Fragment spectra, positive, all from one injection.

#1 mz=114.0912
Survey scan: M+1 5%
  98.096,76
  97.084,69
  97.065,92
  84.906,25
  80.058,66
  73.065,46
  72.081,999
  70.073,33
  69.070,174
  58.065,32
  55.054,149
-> Ion formula C6H12NO+; adduct and structure open. Confidence 0.99. Retention time: 5 s. Collision energy 40.
Peak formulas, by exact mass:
- 97.065: C6H9O+ loss of NH3
- 73.065: C4H9O+ loss of C2H3N
- 72.081: C4H10N+ loss of C2H2O
- 69.070: C5H9+ loss of CH3NO
- 55.054: C4H7+ loss of C2H5NO

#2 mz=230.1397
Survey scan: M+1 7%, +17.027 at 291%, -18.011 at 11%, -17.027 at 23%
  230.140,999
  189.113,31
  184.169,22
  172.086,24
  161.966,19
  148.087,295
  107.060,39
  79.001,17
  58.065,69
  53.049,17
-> Ion formula C12H16N5+; adduct and structure open. Confidence 1.00. Retention time: 7 s. Collision energy 40.
Peak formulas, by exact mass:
- 230.140: C12H16N5+ (precursor)
- 189.113: C10H13N4+ loss of C2H3N
- 172.086: C10H10N3+ loss of C2H6N2
- 148.087: C8H10N3+ loss of C4H6N2
- 107.060: C6H7N2+
- 58.065: C3H8N+

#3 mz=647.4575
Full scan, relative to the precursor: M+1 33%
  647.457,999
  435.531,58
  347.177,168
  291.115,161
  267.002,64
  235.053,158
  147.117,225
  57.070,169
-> Likely formula C42H63O3P ([M+H]+, ion C42H64O3P+). Confidence 0.97. Retention time: 8 s. Collision energy 40.
Peak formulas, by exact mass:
- 647.457: C42H64O3P+ (precursor)
- 347.177: C20H28O3P+
- 291.115: C16H20O3P+
- 235.053: C12H12O3P+
- 147.117: C11H15+
- 57.070: C4H9+
Ranked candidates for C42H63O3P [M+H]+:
- Irgafos 168, CC(C)(C)c1ccc(OP(Oc2ccc(C(C)(C)C)cc2C(C)(C)C)Oc2ccc(C(C)(C)C)cc2C(C)(C)C)c(C(C)(C)C)c1: 29%
- tris(3,5-ditert-butylphenyl) phosphite, CC(C)(C)c1cc(OP(Oc2cc(C(C)(C)C)cc(C(C)(C)C)c2)Oc2cc(C(C)(C)C)cc(C(C)(C)C)c2)cc(C(C)(C)C)c1: 14%
- tris(2,3-ditert-butylphenyl) phosphite, CC(C)(C)c1cccc(OP(Oc2cccc(C(C)(C)C)c2C(C)(C)C)Oc2cccc(C(C)(C)C)c2C(C)(C)C)c1C(C)(C)C: 6%
- tris(2,5-ditert-butylphenyl) phosphite, CC(C)(C)c1ccc(C(C)(C)C)c(OP(Oc2cc(C(C)(C)C)ccc2C(C)(C)C)Oc2cc(C(C)(C)C)ccc2C(C)(C)C)c1: 5%
- tris(2,6-ditert-butylphenyl) phosphite, CC(C)(C)c1cccc(C(C)(C)C)c1OP(Oc1c(C(C)(C)C)cccc1C(C)(C)C)Oc1c(C(C)(C)C)cccc1C(C)(C)C: 4%
- other: 42%

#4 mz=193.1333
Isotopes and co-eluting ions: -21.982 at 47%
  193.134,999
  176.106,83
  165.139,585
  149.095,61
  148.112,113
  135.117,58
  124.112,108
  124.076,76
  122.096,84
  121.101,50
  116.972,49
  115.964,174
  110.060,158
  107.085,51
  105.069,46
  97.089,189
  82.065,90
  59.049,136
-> Ion formula C11H17N2O+; adduct and structure open. Confidence 0.94. Retention time: 9 s. Collision energy 40.
Peak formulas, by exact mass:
- 193.134: C11H17N2O+ (precursor)
- 176.106: C11H14NO+ loss of NH3
- 165.139: C10H17N2+ loss of CO
- 149.095: C10H13O+ loss of CH4N2
- 148.112: C10H14N+ loss of CH3NO
- 135.117: C10H15+ loss of CH2N2O
- 124.112: C8H14N+ loss of C3H3NO
- 124.076: C7H10NO+ loss of C4H7N
- 122.096: C8H12N+ loss of C3H5NO
- 121.101: C9H13+ loss of C2H4N2O
- 110.060: C6H8NO+ loss of C5H9N
- 107.085: C8H11+ loss of C3H6N2O
- 105.069: C8H9+ loss of C3H8N2O
- 82.065: C5H8N+
- 59.049: C3H7O+

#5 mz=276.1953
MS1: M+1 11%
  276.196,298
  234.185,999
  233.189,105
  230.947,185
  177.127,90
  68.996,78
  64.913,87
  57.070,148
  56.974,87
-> Ion formula C17H26NO2+; adduct and structure open. Confidence 0.93. Retention time: 9 s. Collision energy 40.
Peak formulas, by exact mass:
- 276.196: C17H26NO2+ (precursor)
- 234.185: C15H24NO+ loss of C2H2O
- 233.189: C16H25O+ loss of HNCO
- 177.127: C12H17O+ loss of C5H9NO
- 57.070: C4H9+
Ranked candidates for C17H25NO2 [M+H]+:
- CC(C)(C)c1cc(C2CC(=O)N2)cc(C(C)(C)C)c1O (in silico): 10%
- 3-(3,5-ditert-butyl-2-hydroxyphenyl)prop-2-enamide, CC(C)(C)c1cc(C=CC(N)=O)c(O)c(C(C)(C)C)c1: 3%
- other: 87%

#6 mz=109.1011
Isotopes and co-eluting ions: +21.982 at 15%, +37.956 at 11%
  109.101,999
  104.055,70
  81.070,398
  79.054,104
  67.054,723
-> Ion formula C8H13+; adduct and structure open. Confidence 1.00. Retention time: 10 s. Collision energy 40.
Peak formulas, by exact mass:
- 109.101: C8H13+ (precursor)
- 81.070: C6H9+ loss of C2H4
- 79.054: C6H7+ loss of C2H6
- 67.054: C5H7+ loss of C3H6

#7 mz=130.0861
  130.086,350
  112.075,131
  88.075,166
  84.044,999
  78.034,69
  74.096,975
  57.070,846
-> Likely formula C6H11NO2 ([M+H]+, ion C6H12NO2+). Confidence 0.93. Retention time: 10 s. Collision energy 40.
Peak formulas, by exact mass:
- 130.086: C6H12NO2+ (precursor)
- 112.075: C6H10NO+ loss of H2O
- 88.075: C4H10NO+ loss of C2H2O
- 84.044: C4H6NO+ loss of C2H6O
- 78.034: C5H4N+ loss of CH8O2
- 74.096: C4H12N+ loss of C2O2
- 57.070: C4H9+ loss of C2H3NO2
Ranked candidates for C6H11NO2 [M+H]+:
- Pipecolic acid, O=C(O)C1CCCCN1: 37%
- N-(2-methylpropyl)-2-oxoacetamide, CC(C)CNC(=O)C=O: 4%
- other: 59%

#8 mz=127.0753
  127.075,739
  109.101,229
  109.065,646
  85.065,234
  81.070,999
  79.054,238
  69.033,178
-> Likely formula C7H10O2 ([M+H]+, ion C7H11O2+). Confidence 0.95. Retention time: 11 s. Collision energy 40.
Peak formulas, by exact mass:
- 127.075: C7H11O2+ (precursor)
- 109.065: C7H9O+ loss of H2O
- 85.065: C5H9O+ loss of C2H2O
- 81.070: C6H9+ loss of CH2O2
- 79.054: C6H7+ loss of CH4O2
- 69.033: C4H5O+ loss of C3H6O
Ranked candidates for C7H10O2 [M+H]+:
- CC1CC(C)C(=O)C1=O: 16%
- 1-Cyclohexene-1-carboxylic acid, O=C(O)C1=CCCCC1: 11%
- 3,4-Dimethyl-1,2-cyclopentanedione, CC1CC(=O)C(=O)C1C: 5%
- 3-Methyl-1,2-cyclohexanedione, CC1CCCC(=O)C1=O: 5%
- 3,3-dimethylcyclopentane-1,2-dione, CC1(C)CCC(=O)C1=O: 3%
- other: 60%

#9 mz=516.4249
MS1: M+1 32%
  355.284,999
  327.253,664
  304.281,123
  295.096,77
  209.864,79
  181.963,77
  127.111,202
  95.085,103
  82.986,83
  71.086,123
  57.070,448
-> Ion formula C29H58NO6+; adduct and structure open. Confidence 1.00. Retention time: 13 s. Collision energy 40.
Peak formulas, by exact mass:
- 355.284: C21H39O4+
- 327.253: C19H35O4+
- 127.111: C8H15O+
- 95.085: C7H11+
- 71.086: C5H11+
- 57.070: C4H9+

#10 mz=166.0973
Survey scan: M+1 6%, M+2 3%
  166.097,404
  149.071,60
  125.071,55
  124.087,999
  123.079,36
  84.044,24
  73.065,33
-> Ion formula C8H12N3O+; adduct and structure open. Likely class: Organonitrogen compounds. Confidence 1.00. Retention time: 13 s. Collision energy 40.
Peak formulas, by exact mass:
- 166.097: C8H12N3O+ (precursor)
- 149.071: C8H9N2O+ loss of NH3
- 125.071: C6H9N2O+ loss of C2H3N
- 124.087: C6H10N3+ loss of C2H2O

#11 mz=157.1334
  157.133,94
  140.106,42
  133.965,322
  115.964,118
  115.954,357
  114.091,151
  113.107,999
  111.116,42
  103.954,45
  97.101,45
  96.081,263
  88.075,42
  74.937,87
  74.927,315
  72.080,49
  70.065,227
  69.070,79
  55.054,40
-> Ion formula C8H17N2O+; adduct and structure open. Confidence 0.95. Retention time: 13 s. Collision energy 40.
Peak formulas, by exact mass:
- 157.133: C8H17N2O+ (precursor)
- 140.106: C8H14NO+ loss of NH3
- 114.091: C6H12NO+ loss of C2H5N
- 113.107: C6H13N2+ loss of C2H4O
- 97.101: C7H13+ loss of CH4N2O
- 96.081: C6H10N+ loss of C2H7NO
- 88.075: C4H10NO+ loss of C4H7N
- 72.080: C4H10N+ loss of C4H7NO
- 70.065: C4H8N+ loss of C4H9NO
- 69.070: C5H9+ loss of C3H8N2O

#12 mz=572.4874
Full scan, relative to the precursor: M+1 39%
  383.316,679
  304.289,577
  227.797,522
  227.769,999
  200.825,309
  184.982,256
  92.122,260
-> Lipid: TG 30:0 (C33H62O6, [M+NH4]+). Retention time: 14 s. Collision energy 40.
Peak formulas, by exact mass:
- 383.316: C23H43O4+

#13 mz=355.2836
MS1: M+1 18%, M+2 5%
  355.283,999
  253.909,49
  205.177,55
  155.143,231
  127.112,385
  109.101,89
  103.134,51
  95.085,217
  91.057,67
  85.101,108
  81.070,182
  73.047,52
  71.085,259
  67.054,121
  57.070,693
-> Ion formula C21H39O4+; adduct and structure open. Confidence 0.98. Retention time: 16 s. Collision energy 40.
Peak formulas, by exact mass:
- 355.283: C21H39O4+ (precursor)
- 155.143: C10H19O+
- 127.112: C8H15O+
- 109.101: C8H13+
- 95.085: C7H11+
- 85.101: C6H13+
- 81.070: C6H9+
- 71.085: C5H11+
- 67.054: C5H7+
- 57.070: C4H9+

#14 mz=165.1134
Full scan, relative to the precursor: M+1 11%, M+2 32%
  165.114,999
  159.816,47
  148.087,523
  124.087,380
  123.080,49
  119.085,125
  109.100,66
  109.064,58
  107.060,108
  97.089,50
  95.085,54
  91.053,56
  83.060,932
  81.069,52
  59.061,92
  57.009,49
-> Ion formula C8H13N4+; adduct and structure open. Confidence 1.00. Retention time: 17 s. Collision energy 40.
Peak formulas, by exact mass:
- 165.114: C8H13N4+ (precursor)
- 148.087: C8H10N3+ loss of NH3
- 124.087: C6H10N3+ loss of C2H3N
- 107.060: C6H7N2+ loss of C2H6N2
- 83.060: C4H7N2+ loss of C4H6N2
- 81.069: C6H9+ loss of C2H4N4
- 59.061: C2H7N2+

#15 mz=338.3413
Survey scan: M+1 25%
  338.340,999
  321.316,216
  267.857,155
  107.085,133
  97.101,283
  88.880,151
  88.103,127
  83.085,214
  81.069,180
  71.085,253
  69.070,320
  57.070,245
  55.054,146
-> Ion formula C22H44NO+; adduct and structure open. Confidence 1.00. Retention time: 17 s. Collision energy 40.
Peak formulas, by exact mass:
- 338.340: C22H44NO+ (precursor)
- 321.316: C22H41O+ loss of NH3
- 107.085: C8H11+
- 97.101: C7H13+
- 83.085: C6H11+
- 81.069: C6H9+
- 71.085: C5H11+
- 69.070: C5H9+
- 57.070: C4H9+
- 55.054: C4H7+

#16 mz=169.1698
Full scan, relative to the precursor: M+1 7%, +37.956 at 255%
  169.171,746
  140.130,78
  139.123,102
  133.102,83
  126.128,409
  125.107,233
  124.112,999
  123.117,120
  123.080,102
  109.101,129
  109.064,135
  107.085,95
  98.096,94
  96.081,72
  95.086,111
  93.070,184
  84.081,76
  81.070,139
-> Likely formula C10H20N2 ([M+H]+, ion C10H21N2+). Confidence 0.88. Retention time: 18 s. Collision energy 40.
Peak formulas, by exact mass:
- 169.171: C10H21N2+ (precursor)
- 139.123: C8H15N2+ loss of C2H6
- 126.128: C8H16N+ loss of C2H5N
- 125.107: C7H13N2+ loss of C3H8
- 124.112: C8H14N+ loss of C2H7N
- 123.117: C9H15+ loss of CH6N2
- 109.101: C8H13+ loss of C2H8N2
- 98.096: C6H12N+ loss of C4H9N
- 96.081: C6H10N+ loss of C4H11N
- 95.086: C7H11+ loss of C3H10N2
- 84.081: C5H10N+ loss of C5H11N
- 81.070: C6H9+ loss of C4H12N2

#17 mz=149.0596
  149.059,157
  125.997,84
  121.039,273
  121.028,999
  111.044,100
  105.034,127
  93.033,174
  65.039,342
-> Ion formula C9H9O2+; adduct and structure open. Confidence 1.00. Retention time: 19 s. Collision energy 40.
Peak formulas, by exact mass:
- 149.059: C9H9O2+ (precursor)
- 121.028: C7H5O2+ loss of C2H4
- 111.044: C6H7O2+ loss of C3H2
- 105.034: C7H5O+ loss of C2H4O
- 93.033: C6H5O+ loss of C3H4O
- 65.039: C5H5+ loss of C4H4O2
Ranked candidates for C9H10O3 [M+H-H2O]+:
- Ethyl salicylate, CCOC(=O)c1ccccc1O: 20%
- 2-Ethoxybenzoic acid, CCOc1ccccc1C(=O)O: 3%
- other: 77%

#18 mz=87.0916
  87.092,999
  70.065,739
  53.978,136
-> Ion formula C4H11N2+; adduct and structure open. Another ion of the same compound would help confirm this. Confidence 0.98. Retention time: 20 s. Collision energy 40.
Peak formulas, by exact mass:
- 87.092: C4H11N2+ (precursor)
- 70.065: C4H8N+ loss of NH3

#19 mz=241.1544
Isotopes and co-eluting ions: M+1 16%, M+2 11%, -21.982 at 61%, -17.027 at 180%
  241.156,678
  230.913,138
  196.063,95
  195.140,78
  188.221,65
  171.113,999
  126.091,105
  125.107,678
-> Ion formula C12H21N2O3+; adduct and structure open. Likely class: Carboxylic acids and derivatives. Confidence 0.91. Retention time: 20 s. Collision energy 40.
Peak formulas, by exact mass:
- 241.156: C12H21N2O3+ (precursor)
- 171.113: C8H15N2O2+ loss of C4H6O
- 126.091: C7H12NO+
- 125.107: C7H13N2+

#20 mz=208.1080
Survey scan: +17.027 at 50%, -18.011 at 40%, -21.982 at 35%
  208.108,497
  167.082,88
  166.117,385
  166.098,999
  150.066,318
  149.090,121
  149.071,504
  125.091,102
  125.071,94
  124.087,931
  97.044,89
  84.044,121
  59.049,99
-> Ion formula C10H14N3O2+; adduct and structure open. Confidence 0.99. Retention time: 20 s. Collision energy 40.
Peak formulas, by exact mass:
- 208.108: C10H14N3O2+ (precursor)
- 167.082: C8H11N2O2+ loss of C2H3N
- 166.098: C8H12N3O+ loss of C2H2O
- 150.066: C7H8N3O+ loss of C3H6O
- 149.071: C8H9N2O+ loss of C2H5NO
- 125.071: C6H9N2O+ loss of C4H5NO
- 124.087: C6H10N3+ loss of C4H4O2
- 84.044: C4H6NO+
- 59.049: C3H7O+

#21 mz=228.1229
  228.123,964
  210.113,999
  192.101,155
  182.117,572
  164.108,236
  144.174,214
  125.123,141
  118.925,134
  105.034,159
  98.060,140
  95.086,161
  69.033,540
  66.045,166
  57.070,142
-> Ion formula C11H18NO4+; adduct and structure open. Confidence 1.00. Retention time: 21 s. Collision energy 40.
Peak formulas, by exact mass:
- 228.123: C11H18NO4+ (precursor)
- 210.113: C11H16NO3+ loss of H2O
- 192.101: C11H14NO2+ loss of 2 H2O
- 182.117: C10H16NO2+ loss of CH2O2
- 164.108: C10H14NO+ loss of CH2O2 + H2O
- 105.034: C7H5O+
- 98.060: C5H8NO+
- 95.086: C7H11+
- 69.033: C4H5O+
- 57.070: C4H9+

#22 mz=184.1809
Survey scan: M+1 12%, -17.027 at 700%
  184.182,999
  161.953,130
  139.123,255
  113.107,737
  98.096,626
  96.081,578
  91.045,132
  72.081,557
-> Ion formula C10H22N3+; adduct and structure open. Confidence 0.99. Retention time: 21 s. Collision energy 40.
Peak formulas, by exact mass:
- 184.182: C10H22N3+ (precursor)
- 139.123: C8H15N2+ loss of C2H7N
- 113.107: C6H13N2+ loss of C4H9N
- 98.096: C6H12N+ loss of C4H10N2
- 96.081: C6H10N+ loss of C4H12N2
- 72.081: C4H10N+
Ranked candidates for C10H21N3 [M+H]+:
- N'-(3,4,5,6-tetrahydro-2H-azepin-7-yl)butane-1,4-diamine, NCCCCNC1=NCCCCC1: 11%
- other: 89%

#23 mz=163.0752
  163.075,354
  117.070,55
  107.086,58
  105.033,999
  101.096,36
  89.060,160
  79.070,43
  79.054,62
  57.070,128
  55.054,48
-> Ion formula C10H11O2+; adduct and structure open. Confidence 1.00. Retention time: 21 s. Collision energy 40.
Peak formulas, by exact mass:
- 163.075: C10H11O2+ (precursor)
- 117.070: C9H9+ loss of CH2O2
- 107.086: C8H11+ loss of C2O2
- 105.033: C7H5O+ loss of C3H6O
- 79.054: C6H7+ loss of C4H4O2
- 55.054: C4H7+
Ranked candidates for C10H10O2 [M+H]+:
- Benzoylacetone, CC(=O)CC(=O)c1ccccc1: 29%
- Allyl benzoate, C=CCOC(=O)c1ccccc1: 10%
- other: 61%

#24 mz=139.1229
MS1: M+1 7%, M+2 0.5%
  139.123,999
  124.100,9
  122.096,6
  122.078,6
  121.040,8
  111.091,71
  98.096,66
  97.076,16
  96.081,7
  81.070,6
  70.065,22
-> Ion formula C8H15N2+; adduct and structure open. Confidence 1.00. Retention time: 22 s. Collision energy 40.
Peak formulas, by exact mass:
- 139.123: C8H15N2+ (precursor)
- 122.096: C8H12N+ loss of NH3
- 111.091: C6H11N2+ loss of C2H4
- 98.096: C6H12N+ loss of C2H3N
- 97.076: C5H9N2+ loss of C3H6
- 96.081: C6H10N+ loss of C2H5N
- 81.070: C6H9+ loss of C2H6N2
- 70.065: C4H8N+ loss of C4H7N

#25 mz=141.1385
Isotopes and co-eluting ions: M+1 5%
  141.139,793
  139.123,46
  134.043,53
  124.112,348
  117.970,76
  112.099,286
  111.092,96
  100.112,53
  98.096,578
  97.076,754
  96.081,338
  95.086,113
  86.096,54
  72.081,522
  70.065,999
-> Ion formula C8H17N2+; adduct and structure open. Confidence 1.00. Retention time: 22 s. Collision energy 40.
Peak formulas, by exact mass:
- 141.139: C8H17N2+ (precursor)
- 124.112: C8H14N+ loss of NH3
- 111.092: C6H11N2+ loss of C2H6
- 100.112: C6H14N+ loss of C2H3N
- 98.096: C6H12N+ loss of C2H5N
- 97.076: C5H9N2+ loss of C3H8
- 96.081: C6H10N+ loss of C2H7N
- 95.086: C7H11+ loss of CH6N2
- 86.096: C5H12N+ loss of C3H5N
- 72.081: C4H10N+ loss of C4H7N
- 70.065: C4H8N+ loss of C4H9N

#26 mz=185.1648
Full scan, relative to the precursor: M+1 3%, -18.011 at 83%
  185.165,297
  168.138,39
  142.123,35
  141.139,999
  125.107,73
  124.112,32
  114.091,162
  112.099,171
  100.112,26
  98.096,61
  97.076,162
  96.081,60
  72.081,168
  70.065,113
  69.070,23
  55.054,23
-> Ion formula C10H21N2O+; adduct and structure open. Confidence 0.99. Retention time: 23 s. Collision energy 40.
Peak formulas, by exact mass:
- 185.165: C10H21N2O+ (precursor)
- 141.139: C8H17N2+ loss of C2H4O
- 125.107: C7H13N2+ loss of C3H8O
- 114.091: C6H12NO+ loss of C4H9N
- 98.096: C6H12N+ loss of C4H9NO
- 97.076: C5H9N2+ loss of C5H12O
- 96.081: C6H10N+ loss of C4H11NO
- 72.081: C4H10N+
- 70.065: C4H8N+

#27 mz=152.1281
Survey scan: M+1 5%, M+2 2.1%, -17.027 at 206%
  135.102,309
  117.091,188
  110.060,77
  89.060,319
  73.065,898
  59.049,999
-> Likely formula C6H14O3 ([M+NH4]+, ion C6H18NO3+). Confidence 0.96. Retention time: 23 s. Collision energy 40.
Peak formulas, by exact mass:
- 135.102: C6H15O3+ loss of NH3
- 117.091: C6H13O2+ loss of H2O + NH3
- 89.060: C4H9O2+ loss of C2H9NO
- 73.065: C4H9O+ loss of C2H9NO2
- 59.049: C3H7O+ loss of C3H11NO2

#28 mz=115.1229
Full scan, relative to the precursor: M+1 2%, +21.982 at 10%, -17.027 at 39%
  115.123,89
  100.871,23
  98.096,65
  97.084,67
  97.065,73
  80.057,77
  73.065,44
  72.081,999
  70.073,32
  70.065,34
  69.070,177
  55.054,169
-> Likely formula C6H14N2 ([M+H]+, ion C6H15N2+). Confidence 0.72. Retention time: 24 s. Collision energy 40.
Peak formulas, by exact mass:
- 115.123: C6H15N2+ (precursor)
- 98.096: C6H12N+ loss of NH3
- 72.081: C4H10N+ loss of C2H5N
- 69.070: C5H9+ loss of CH6N2
- 55.054: C4H7+ loss of C2H8N2

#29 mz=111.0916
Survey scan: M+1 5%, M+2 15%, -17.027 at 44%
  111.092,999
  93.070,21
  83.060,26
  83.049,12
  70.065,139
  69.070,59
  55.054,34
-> Ion formula C6H11N2+; adduct and structure open. Confidence 1.00. Retention time: 25 s. Collision energy 40.
Peak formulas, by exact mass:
- 111.092: C6H11N2+ (precursor)
- 83.060: C4H7N2+ loss of C2H4
- 70.065: C4H8N+ loss of C2H3N
- 69.070: C5H9+ loss of CH2N2
- 55.054: C4H7+ loss of C2H4N2

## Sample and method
Acquired on: Thermo Q Exactive HF-X Orbitrap
Run type: pooled QC
Method: data-dependent MS/MS, positive mode
Run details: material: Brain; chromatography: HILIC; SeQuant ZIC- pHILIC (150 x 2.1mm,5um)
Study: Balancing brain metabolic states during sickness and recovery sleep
